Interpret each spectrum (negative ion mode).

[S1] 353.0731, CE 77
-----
57.034   2
59.013   3
61.988   5
71.013   3
79.957   13
80.965   17
85.029   3
87.008   9 = C3H3O3-
92.067   7
111.009   100 = C5H3O3-
112.012   5
-----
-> Ion C12H17O12-, likely [M-H]- of C12H18O12; structure open. Confidence 0.94. Elutes at 1057 s.

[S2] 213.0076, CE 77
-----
57.034   2
79.957   53
80.965   100 = HO3S-
86.067   2
92.064   5
95.998   2
96.960   7 = HO4S-
101.024   26 = C4H5O3-
115.040   7 = C5H7O3- (loss of H2O4S)
120.996   9 = C3H5O3S- (loss of C2H4O4)
131.034   13 = C5H7O4- (loss of H2O3S)
151.007   3
164.986   5 = C4H5O5S- (loss of CH4O2)
194.997   12 = C5H7O6S- (loss of H2O)
213.007   29 = C5H9O7S- precursor
-----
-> Ion C5H9O7S-, likely [M-H]- of C5H10O7S; structure open. Confidence 0.94. Elutes at 1063 s.
Possible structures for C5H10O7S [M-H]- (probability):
O=C(O)CCC(O)C(O)S(=O)(=O)O (in silico) (8%)
3,4,5-trihydroxyoxane-2-sulfonic acid, O=S(=O)(O)C1OCC(O)C(O)C1O (4%)
none of these (88%)

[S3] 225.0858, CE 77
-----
59.013   5 = C2H3O2-
66.035   8 = C4H4N-
71.013   4 = C3H3O2-
72.009   11 = C2H2NO2-
79.957   23
80.965   78
81.034   23 = C5H5O-
83.050   91 = C5H7O-
84.053   6
96.045   16 = C5H6NO-
110.061   5 = C6H8NO-
125.024   6 = C6H5O3-
128.072   20 = C6H10NO2- (loss of C2H4NNaO2)
130.087   14 = C6H12NO2- (loss of C2H2NNaO2)
137.061   8 = C8H9O2- (loss of H5N2NaO2)
139.985   4
152.034   6
157.098   19 = C7H13N2O2- (loss of CHNaO2)
165.981   7
179.080   5 = C7H12N2NaO2- (loss of CH2O2)
207.150   15
225.086   100 = C8H14N2NaO4- precursor
-----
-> Composition C8H14N2NaO4-; not identified further. Likely class: Carboxylic acids and derivatives. Another ion of the same compound would help confirm this. Confidence 0.96. Elutes at 1063 s.

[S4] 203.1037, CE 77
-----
72.009   3
74.024   27 = C2H4NO2-
79.957   2
80.965   2
92.065   3
111.045   3
128.071   24 = C6H10NO2- (loss of C2H5NO2)
130.087   17 = C6H12NO2- (loss of C2H3NO2)
141.103   3
142.087   13 = C7H12NO2- (loss of CH3NO2)
145.098   43 = C6H13N2O2- (loss of C2H2O2)
146.101   3
146.976   2
157.098   12 = C7H13N2O2- (loss of CH2O2)
159.114   100 = C7H15N2O2- (loss of CO2)
160.117   10
185.093   25 = C8H13N2O3- (loss of H2O)
186.097   2
203.104   49 = C8H15N2O4- precursor
-----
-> Composition C8H15N2O4-; not identified further. Likely class: Carboxylic acids and derivatives. Confidence 1.00. Elutes at 1066 s.

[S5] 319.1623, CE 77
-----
78.959   4
79.957   10
80.965   5
88.040   7 = C3H6NO2-
92.064   6
114.056   10 = C5H8NO2-
115.003   6 = C4H3O4-
131.082   100 = C5H11N2O2-
132.030   8 = C4H6NO4-
132.086   6
141.067   5 = C6H9N2O2-
142.051   4
143.082   6 = C6H11N2O2-
144.067   13 = C6H10NO3-
156.078   28 = C6H10N3O2-
162.077   56 = C6H12NO4-
163.081   5
169.061   5 = C7H9N2O3-
186.088   32 = C7H12N3O3-
187.072   14 = C7H11N2O4-
283.139   4
301.151   14 = C12H21N4O5- (loss of H2O)
-----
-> Composition C12H23N4O6-; not identified further. Confidence 0.98. Elutes at 1067 s.

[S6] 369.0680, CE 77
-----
59.013   42 = C2H3O2-
61.988   21
71.014   92 = C3H3O2-
72.993   88 = C2HO3-
73.029   19 = C3H5O2-
79.957   45
80.965   58
85.029   73 = C4H5O2-
87.008   19 = C3H3O3-
89.024   24 = C3H5O3-
92.063   21 = C7H8-•
92.069   20
94.030   17
95.014   20 = C5H3O2-
101.024   20 = C4H5O3-
103.003   19 = C3H3O4-
113.024   100 = C5H5O3-
115.004   79 = C4H3O4-
137.025   22 = C7H5O3-
150.020   34
175.024   20 = C6H7O6-
193.035   28 = C6H9O7-
-----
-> Composition C12H17O13-; not identified further. Confidence 1.00. Elutes at 1067 s.

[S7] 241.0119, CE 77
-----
78.959   100 = O3P-
96.969   79 = H2O4P-
241.012   11 = C6H10O8P- precursor
-----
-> Ion C6H10O8P-, likely [M-H]- of C6H11O8P; structure open. Confidence 0.99. Elutes at 1073 s.
Possible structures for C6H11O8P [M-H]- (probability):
O=P1(O)OC2OC(C(O)CO)C(O)C2O1 (16%)
Inositol cyclic phosphate, O=P1(O)OC2C(O)C(O)C(O)C(O)C2O1 (10%)
O=P1(O)OC2OC(CO)C(O)C(O)C2O1 (6%)
none of these (68%)

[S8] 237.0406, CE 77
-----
61.988   3
71.013   3
79.957   4
80.965   18
111.045   2
115.003   4 = C4H3O4-
134.037   3
148.053   6
149.061   100 = C9H9O2- (loss of C2O4)
150.064   9
193.051   6 = C10H9O4- (loss of CO2)
-----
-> Ion C11H9O6-, likely [M-H]- of C11H10O6; structure open. Confidence 0.96. Elutes at 1073 s.
Possible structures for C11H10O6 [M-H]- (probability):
O=C(O)CC(=Cc1ccc(O)c(O)c1)C(=O)O (in silico) (10%)
none of these (90%)

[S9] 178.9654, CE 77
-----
71.014   3
79.957   68
80.965   22 = HO3S- (loss of C4H2O3)
87.009   3
90.923   3
106.981   100 = C2H3O3S- (loss of C2O3)
135.045   4
178.966   11 = C4H3O6S- precursor
-----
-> Ion C4H3O6S-, likely [M-H]- of C4H4O6S; structure open. Confidence 0.71. Elutes at 1076 s.

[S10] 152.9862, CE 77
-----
78.959   4
79.957   100
80.965   7 = HO3S- (loss of C3H4O2)
93.046   3
108.996   38 = C2H5O3S- (loss of CO2)
124.040   4
152.986   10 = C3H5O5S- precursor
-----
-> Ion C3H5O5S-, likely [M-H]- of C3H6O5S; structure open. Confidence 1.00. Elutes at 1079 s.
Possible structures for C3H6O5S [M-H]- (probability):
2-sulfopropanoic acid, CC(C(=O)O)S(=O)(=O)O (48%)
none of these (52%)

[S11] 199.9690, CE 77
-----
60.993   6
71.991   4
74.007   52 = C2H4NS-
79.957   13
80.965   100 = HO3S-
90.971   3
112.937   16 = HO3S2- (loss of C3H5NO2)
120.012   23 = C3H6NO2S- (loss of SO3)
136.007   16 = C3H6NO3S- (loss of O2S)
199.969   5 = C3H6NO5S2- precursor
-----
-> [M-H]-, C3H7NO5S2, NC(CSS(=O)(=O)O)C(=O)O, Cysteine-S-sulfate [level 2]. Elutes at 1082 s.

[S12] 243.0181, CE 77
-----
71.050   2
72.045   11
78.959   2
79.957   100
80.965   28 = HO3S-
83.050   3
84.045   4
96.960   10 = HO4S-
98.025   8
110.025   2
120.996   16 = C3H5O3S-
127.040   6 = C6H7O3-
128.035   15
145.051   20 = C6H9O4- (loss of H2O4S)
164.986   6 = C4H5O5S- (loss of C2H6O3)
181.018   3
198.161   8
200.177   3
225.007   34 = C6H9O7S- (loss of H2O)
226.010   3
226.156   30
243.018   23 = C6H11O8S- precursor
-----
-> Ion C6H11O8S-, likely [M-H]- of C6H12O8S; structure open. Confidence 0.93. Elutes at 1086 s.

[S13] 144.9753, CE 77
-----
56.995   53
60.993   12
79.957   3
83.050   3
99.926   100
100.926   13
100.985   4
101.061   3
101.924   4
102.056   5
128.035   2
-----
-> Unassigned. Elutes at 1087 s.

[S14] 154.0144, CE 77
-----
66.035   100 = C4H4N- (loss of C2O4)
66.987   3
67.038   3
78.959   17
79.957   25
80.965   7
81.022   4
92.065   4
93.046   10
96.960   6
98.060   3
110.025   60 = C5H4NO2- (loss of CO2)
111.028   5
124.040   16
137.036   5
-----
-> Ion C6H4NO4-, likely [M-H]- of C6H5NO4; structure open. Confidence 0.97. Elutes at 1103 s.
Possible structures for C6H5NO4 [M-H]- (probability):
Citrazinic acid, O=C(O)c1cc(O)[nH]c(=O)c1 (16%)
1H-pyrrole-3,4-dicarboxylic acid, O=C(O)c1c[nH]cc1C(=O)O (4%)
none of these (80%)

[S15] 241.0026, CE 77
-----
61.988   4
78.959   4
79.957   11
80.965   100 = HO3S-
85.029   4 = C4H5O2-
92.068   3
96.960   7 = HO4S-
97.029   3
115.040   3
118.942   2
124.041   4
129.019   11 = C5H5O4-
159.030   5 = C6H7O5- (loss of H2O3S)
160.991   5 = C5H5O4S- (loss of CH4O4)
179.002   3
-----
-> Ion C6H9O8S-, likely [M-H]- of C6H10O8S; structure open. Confidence 0.95. Elutes at 1103 s.

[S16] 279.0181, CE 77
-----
73.029   4 = C3H5O2-
79.957   43
80.965   100 = HO3S-
83.050   4
85.029   4 = C4H5O2-
92.066   9
99.045   30 = C5H7O2-
100.049   4
127.040   21 = C6H7O3-
135.045   7 = C8H7O2-
136.040   3
137.061   44 = C8H9O2-
138.064   4
139.040   11 = C7H7O3-
153.055   4 = C8H9O3-
155.035   25 = C7H7O4-
155.071   12 = C8H11O3-
179.002   8 = C5H7O5S-
181.050   11 = C9H9O4- (loss of H2O4S)
197.045   11 = C9H9O5- (loss of H2O3S)
199.062   4
235.028   9 = C8H11O6S- (loss of CO2)
-----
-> Ion C9H11O8S-, likely [M-H]- of C9H12O8S; structure open. Confidence 0.85. Elutes at 1115 s.

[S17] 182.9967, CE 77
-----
79.957   100
80.965   25 = HO3S-
92.066   3
96.960   2
139.007   48 = C3H7O4S- (loss of CO2)
182.996   7 = C4H7O6S- precursor
-----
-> Ion C4H7O6S-, likely [M-H]- of C4H8O6S; structure open. Likely class: Organic sulfonic acids and derivatives. Confidence 0.96. Elutes at 1118 s.
Possible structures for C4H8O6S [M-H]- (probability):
O=C(O)OCCCS(=O)(=O)O (in silico) (21%)
none of these (79%)

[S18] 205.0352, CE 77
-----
56.995   18
59.985   19
69.034   5 = C4H5O-
71.050   16 = C4H7O-
73.029   4 = C3H5O2-
79.957   57
80.965   59
87.008   5 = C3H3O3-
92.066   7
96.960   5
97.030   5 = C5H5O2-
99.045   52 = C5H7O2-
101.024   56 = C4H5O3-
102.028   4
115.040   19 = C5H7O3- (loss of C2H2O4)
125.024   100 = C6H5O3- (loss of CH4O4)
143.035   15 = C6H7O4- (loss of CH2O3)
145.014   50 = C5H5O5- (loss of C2H4O2)
162.056   11
166.054   9
187.024   9 = C7H7O6- (loss of H2O)
205.036   5 = C7H9O7- precursor
-----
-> Composition C7H9O7-; not identified further. Confidence 1.00. Elutes at 1120 s.

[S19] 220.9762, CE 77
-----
63.962   7
67.018   7 = C4H3O-
71.014   5 = C3H3O2-
79.957   70
80.965   100 = HO3S-
83.013   9 = C4H3O2-
87.009   3
92.065   4
99.008   7 = C4H3O3-
102.986   13 = C3H3O2S-
111.009   6 = C5H3O3-
127.003   13 = C5H3O4- (loss of CH2O3S)
134.975   3
139.003   8
140.035   3
146.976   38 = C4H3O4S- (loss of C2H2O3)
174.970   13 = C5H3O5S- (loss of CH2O2)
189.958   3
190.965   40 = C5H3O6S- (loss of CH2O)
191.968   3
202.966   13
220.976   43 = C6H5O7S- precursor
-----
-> Composition C6H5O7S-; not identified further. Confidence 1.00. Elutes at 1124 s.

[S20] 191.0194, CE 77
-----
57.034   6 = C3H5O-
67.019   2 = C4H3O-
85.029   39 = C4H5O2-
87.009   69 = C3H3O3-
88.012   3
111.009   100 = C5H3O3- (loss of CH4O4)
112.012   6
129.019   4 = C5H5O4- (loss of CH2O3)
191.020   3 = C6H7O7- precursor
-----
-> Citric acid, C6H8O7, [M-H]-, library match (level 2). SMILES O=C(O)CC(O)(CC(=O)O)C(=O)O. Elutes at 1126 s.

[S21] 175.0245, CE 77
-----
59.013   5 = C2H3O2-
69.034   97 = C4H5O-
70.038   5
71.013   13 = C3H3O2-
76.970   6
79.957   15
80.965   8
85.029   7 = C4H5O2- (loss of C2H2O4)
87.045   92 = C4H7O2- (loss of C2O4)
90.971   16
92.063   6
95.952   19
113.024   37 = C5H5O3- (loss of CH2O3)
118.942   32
131.035   15 = C5H7O4- (loss of CO2)
134.916   12
136.953   5
148.962   7
156.944   9
157.014   100 = C6H5O5- (loss of H2O)
158.018   5
175.025   6 = C6H7O6- precursor
-----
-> [M-H]- of C6H8O6. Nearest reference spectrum Tricarballylic acid, O=C(O)CC(CC(=O)O)C(=O)O; the fit is partial, so an isomer is as likely. (Carboxylic acids and derivatives). Elutes at 1140 s.

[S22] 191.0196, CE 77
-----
57.034   7 = C3H5O-
72.993   2
79.957   8
80.965   6
85.029   38 = C4H5O2-
87.009   66 = C3H3O3-
88.012   3
90.971   6
111.009   100 = C5H3O3- (loss of CH4O4)
112.012   7
129.019   3 = C5H5O4- (loss of CH2O3)
146.061   2
164.939   9
191.019   4 = C6H7O7- precursor
-----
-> [M-H]-, C6H8O7, O=C(O)CC(O)(CC(=O)O)C(=O)O, Citric acid [level 2]. Elutes at 1148 s.

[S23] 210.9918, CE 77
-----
79.957   5
80.965   100 = HO3S-
85.029   4 = C4H5O2-
93.034   2
129.019   2
165.020   2
-----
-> Ion C5H7O7S-, likely [M-H]- of C5H8O7S; structure open. Confidence 0.95. Elutes at 1152 s.
Possible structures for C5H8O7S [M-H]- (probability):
2-(sulfomethyl)butanedioic acid, O=C(O)CC(CS(=O)(=O)O)C(=O)O (7%)
3-sulfopentanedioic acid, O=C(O)CC(CC(=O)O)S(=O)(=O)O (6%)
none of these (87%)

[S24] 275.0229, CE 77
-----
79.957   41
80.965   100 = HO3S-
134.037   17 = C8H6O2-•
149.061   4 = C9H9O2-
178.027   4
193.050   16 = C10H9O4- (loss of H2O3S)
275.023   3 = C10H11O7S- precursor
-----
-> Best ion formula, uncertain: C10H11O7S-. Confidence 0.60. Elutes at 1166 s.

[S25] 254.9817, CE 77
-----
59.013   9 = C2H3O2-
71.014   23 = C3H3O2-
72.993   3
79.957   100
80.965   34 = HO3S-
81.953   5
82.961   4
87.009   41 = C3H3O3-
92.063   3
95.952   3
96.960   5 = HO4S-
112.988   3
115.004   60 = C4H3O4-
116.007   3
124.040   5
130.066   94
131.069   9
156.943   5
175.025   91 = C6H7O6- (loss of SO3)
176.028   7
210.023   19
236.002   3
-----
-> Ion C6H7O9S-, likely [M-H]- of C6H8O9S; structure open. Confidence 0.93. Elutes at 1166 s.
Possible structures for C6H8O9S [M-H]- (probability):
ascorbic acid 2-sulfate, O=C1OC(C(O)CO)C(O)=C1OS(=O)(=O)O (18%)
Ascorbic acid 3-sulfate, O=C1OC(C(O)CO)C(OS(=O)(=O)O)=C1O (12%)
none of these (70%)

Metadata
Source given for the study: Mus musculus
Instrument: Thermo Q Exactive Orbitrap
Sample: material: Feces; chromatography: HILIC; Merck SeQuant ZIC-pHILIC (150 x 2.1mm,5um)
Title: Human to mouse microbiota transfer model demonstrates disease-modifying effects of the short-chain fatty acid biotherapy modified microbiota
Repository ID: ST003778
